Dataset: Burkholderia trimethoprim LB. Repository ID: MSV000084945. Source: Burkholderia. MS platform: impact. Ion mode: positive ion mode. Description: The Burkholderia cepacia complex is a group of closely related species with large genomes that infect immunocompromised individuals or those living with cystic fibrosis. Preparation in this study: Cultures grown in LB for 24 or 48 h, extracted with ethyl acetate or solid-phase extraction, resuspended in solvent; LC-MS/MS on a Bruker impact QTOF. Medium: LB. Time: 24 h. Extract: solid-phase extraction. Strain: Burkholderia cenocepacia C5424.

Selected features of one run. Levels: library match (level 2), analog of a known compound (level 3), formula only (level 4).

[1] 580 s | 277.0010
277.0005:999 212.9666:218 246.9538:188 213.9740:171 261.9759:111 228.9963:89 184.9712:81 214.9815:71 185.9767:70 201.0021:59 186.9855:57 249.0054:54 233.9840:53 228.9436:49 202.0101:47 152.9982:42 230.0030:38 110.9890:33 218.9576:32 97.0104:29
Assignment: Likely formula C10H12O3S3 ([M+H]+, ion C10H13O3S3+). Class: Phenols.

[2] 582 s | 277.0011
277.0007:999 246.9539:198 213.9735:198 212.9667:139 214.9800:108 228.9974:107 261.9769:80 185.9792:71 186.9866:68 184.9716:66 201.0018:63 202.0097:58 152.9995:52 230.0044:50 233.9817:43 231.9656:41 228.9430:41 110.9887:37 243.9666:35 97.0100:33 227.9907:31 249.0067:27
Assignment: Fragment formulas: 246.9539 C8H7O3S3+, 228.9974 C9H9O3S2+, 212.9667 C8H5O3S2+, 201.0018 C8H9O2S2+, 186.9866 C7H7O2S2+, 184.9716 C7H5O2S2+. Likely formula C10H12O3S3 ([M+H]+, ion C10H13O3S3+). Class: Phenols.

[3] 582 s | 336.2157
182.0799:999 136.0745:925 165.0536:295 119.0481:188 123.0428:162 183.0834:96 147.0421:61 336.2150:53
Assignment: Neutral formula C19H29NO4 ([M+H]+); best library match C10:0 N-Acyl Tyrosine, SMILES CCCCCCCCCC(=O)NC(Cc1ccc(O)cc1)C(=O)O. Compound class: Organic acids and derivatives > Carboxylic acids and derivatives.

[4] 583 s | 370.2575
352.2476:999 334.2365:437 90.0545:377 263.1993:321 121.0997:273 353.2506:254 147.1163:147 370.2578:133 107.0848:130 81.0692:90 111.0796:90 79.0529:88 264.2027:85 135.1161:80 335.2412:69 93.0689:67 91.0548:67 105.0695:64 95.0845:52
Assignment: Ion formula C20H36NO5+; adduct and structure open.

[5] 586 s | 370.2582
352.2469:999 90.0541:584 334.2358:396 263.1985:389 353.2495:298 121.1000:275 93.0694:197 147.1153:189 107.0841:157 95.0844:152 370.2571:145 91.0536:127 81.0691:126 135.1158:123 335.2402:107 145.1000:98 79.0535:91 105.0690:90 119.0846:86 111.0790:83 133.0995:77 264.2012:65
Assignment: Peaks explained: 352.2469 C20H34NO4+, 334.2358 C20H32NO3+, 263.1985 C17H27O2+, 90.0541 C3H8NO2+. Ion formula C20H36NO5+; adduct and structure open.

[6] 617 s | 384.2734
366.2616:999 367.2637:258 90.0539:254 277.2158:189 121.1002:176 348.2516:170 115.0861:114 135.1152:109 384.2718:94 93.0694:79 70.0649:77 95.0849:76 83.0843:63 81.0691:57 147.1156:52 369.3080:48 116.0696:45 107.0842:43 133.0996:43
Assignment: Ion formula C21H38NO5+; adduct and structure open.

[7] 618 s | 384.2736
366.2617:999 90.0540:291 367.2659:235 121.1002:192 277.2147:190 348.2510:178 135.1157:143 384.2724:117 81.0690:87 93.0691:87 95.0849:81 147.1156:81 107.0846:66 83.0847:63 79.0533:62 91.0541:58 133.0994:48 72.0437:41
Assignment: Ion formula C21H38NO5+; adduct and structure open.

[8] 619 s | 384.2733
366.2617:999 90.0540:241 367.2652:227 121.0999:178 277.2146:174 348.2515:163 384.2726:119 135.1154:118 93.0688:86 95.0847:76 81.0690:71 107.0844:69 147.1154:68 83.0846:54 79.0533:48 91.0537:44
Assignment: Fragments: 366.2617 C21H36NO4+, 90.0540 C3H8NO2+. Ion formula C21H38NO5+; adduct and structure open.

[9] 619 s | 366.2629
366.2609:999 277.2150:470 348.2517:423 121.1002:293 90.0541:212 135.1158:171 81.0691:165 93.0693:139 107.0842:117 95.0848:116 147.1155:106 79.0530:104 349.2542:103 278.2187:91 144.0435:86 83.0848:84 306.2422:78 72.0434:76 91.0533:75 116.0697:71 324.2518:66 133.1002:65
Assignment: Ion formula C21H36NO4+; adduct and structure open.

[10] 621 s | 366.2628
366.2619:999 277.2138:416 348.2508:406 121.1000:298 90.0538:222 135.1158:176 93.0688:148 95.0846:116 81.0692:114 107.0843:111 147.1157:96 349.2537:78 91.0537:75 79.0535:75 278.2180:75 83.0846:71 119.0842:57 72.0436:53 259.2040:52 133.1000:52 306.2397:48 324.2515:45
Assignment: Ion formula C21H36NO4+; adduct and structure open.

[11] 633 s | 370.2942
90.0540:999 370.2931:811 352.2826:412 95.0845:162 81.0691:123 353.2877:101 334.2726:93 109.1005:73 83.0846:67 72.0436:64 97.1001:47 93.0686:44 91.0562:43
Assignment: Ion formula C21H40NO4+; adduct and structure open.

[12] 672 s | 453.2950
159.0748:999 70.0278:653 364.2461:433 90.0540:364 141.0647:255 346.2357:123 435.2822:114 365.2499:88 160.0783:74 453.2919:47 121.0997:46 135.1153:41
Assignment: Ion formula C24H41N2O6+; adduct and structure open. Class: Carboxylic acids and derivatives.

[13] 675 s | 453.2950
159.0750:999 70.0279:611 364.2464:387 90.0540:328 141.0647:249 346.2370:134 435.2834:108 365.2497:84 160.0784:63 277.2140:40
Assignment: Ion formula C24H41N2O6+; adduct and structure open.

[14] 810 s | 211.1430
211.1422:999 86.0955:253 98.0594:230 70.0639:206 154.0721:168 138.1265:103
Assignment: Formula C11H18N2O2, ion [M+H]+. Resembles Cyclo(proline-leucine) (CC(C)CC1NC(=O)C2CCCN2C1=O) but not peak for peak; possibly an isomer. Class: Organic acids and derivatives / Carboxylic acids and derivatives.

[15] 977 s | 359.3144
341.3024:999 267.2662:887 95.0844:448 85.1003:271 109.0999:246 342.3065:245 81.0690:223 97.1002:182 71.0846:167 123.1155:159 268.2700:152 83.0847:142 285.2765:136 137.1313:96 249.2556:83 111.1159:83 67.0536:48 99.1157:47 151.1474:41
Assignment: [M+H]+ of C21H42O4. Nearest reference: MG 18:0; the fit is partial. Belongs to monoacylglycerol.

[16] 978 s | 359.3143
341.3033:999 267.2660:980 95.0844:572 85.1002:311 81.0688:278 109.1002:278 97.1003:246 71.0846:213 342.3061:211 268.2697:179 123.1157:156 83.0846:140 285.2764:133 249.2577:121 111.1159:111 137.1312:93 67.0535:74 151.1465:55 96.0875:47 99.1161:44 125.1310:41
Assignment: C21H42O4, [M+H]+: MG 18:0 or an isomer (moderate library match).

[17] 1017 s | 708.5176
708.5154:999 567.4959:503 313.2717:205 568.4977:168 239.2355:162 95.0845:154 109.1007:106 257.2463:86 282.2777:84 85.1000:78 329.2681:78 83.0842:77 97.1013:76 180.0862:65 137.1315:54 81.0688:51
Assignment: Lipid PE 32:0;O (C37H74NO9P, [M+H]+); chains and positions are not fixed.

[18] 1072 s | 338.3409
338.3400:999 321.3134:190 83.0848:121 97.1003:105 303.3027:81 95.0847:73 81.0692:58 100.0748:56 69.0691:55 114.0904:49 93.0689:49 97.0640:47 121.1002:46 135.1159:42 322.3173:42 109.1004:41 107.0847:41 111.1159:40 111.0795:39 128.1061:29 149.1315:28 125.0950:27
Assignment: FA 22:1 amide, C22H43NO, [M+H]+ (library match).

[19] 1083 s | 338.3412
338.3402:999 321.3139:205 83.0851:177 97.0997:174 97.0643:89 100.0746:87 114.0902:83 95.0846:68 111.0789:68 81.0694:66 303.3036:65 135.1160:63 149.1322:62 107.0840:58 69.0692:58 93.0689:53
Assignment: Tentative: FA 22:1 amide (C22H43NO, [M+H]+). (fatty acid amide)

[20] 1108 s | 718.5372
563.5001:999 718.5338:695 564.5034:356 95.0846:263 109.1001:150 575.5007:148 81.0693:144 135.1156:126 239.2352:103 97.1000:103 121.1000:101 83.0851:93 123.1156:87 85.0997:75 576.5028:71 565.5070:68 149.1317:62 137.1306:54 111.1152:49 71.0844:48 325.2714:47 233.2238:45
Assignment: Ion formula C39H77NO8P+; adduct and structure open. Class: Glycerophospholipids.

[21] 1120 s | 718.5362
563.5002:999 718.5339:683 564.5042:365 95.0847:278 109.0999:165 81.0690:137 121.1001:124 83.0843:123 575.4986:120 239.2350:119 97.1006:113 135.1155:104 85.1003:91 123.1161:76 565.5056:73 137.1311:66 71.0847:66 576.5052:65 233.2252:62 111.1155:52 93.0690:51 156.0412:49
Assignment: Main product ions: 563.5002 C36H67O4+, 121.1001 C9H13+, 109.0999 C8H13+, 95.0847 C7H11+, 83.0843 C6H11+, 81.0690 C6H9+. Ion formula C39H77NO8P+; adduct and structure open.

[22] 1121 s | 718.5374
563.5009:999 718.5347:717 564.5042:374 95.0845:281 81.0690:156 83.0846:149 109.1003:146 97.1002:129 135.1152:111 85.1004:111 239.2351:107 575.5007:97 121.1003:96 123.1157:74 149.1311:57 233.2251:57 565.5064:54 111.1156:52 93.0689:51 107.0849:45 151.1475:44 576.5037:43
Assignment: Main product ions: 563.5009 C36H67O4+, 95.0845 C7H11+, 81.0690 C6H9+. Ion formula C39H77NO8P+; adduct and structure open.

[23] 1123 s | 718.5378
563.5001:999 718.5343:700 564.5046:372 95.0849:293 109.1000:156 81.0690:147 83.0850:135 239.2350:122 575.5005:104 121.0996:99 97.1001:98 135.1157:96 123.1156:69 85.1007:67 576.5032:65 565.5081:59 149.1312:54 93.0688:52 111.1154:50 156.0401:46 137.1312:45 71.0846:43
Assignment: Peaks explained: 563.5001 C36H67O4+, 109.1000 C8H13+, 95.0849 C7H11+. Ion formula C39H77NO8P+; adduct and structure open. Class: Glycerophospholipids.

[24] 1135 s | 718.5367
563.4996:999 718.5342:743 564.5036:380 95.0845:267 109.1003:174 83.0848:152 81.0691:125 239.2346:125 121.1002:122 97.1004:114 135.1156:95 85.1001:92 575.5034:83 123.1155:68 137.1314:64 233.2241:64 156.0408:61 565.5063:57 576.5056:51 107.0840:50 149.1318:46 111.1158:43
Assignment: Ion formula C39H77NO8P+; adduct and structure open. Class: Glycerophospholipids.

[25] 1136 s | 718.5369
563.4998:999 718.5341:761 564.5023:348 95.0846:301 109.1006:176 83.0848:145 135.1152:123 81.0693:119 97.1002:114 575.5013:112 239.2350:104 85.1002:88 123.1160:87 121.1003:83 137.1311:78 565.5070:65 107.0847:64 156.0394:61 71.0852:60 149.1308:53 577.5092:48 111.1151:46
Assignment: Ion formula C39H77NO8P+; adduct and structure open. Class: Glycerophospholipids.
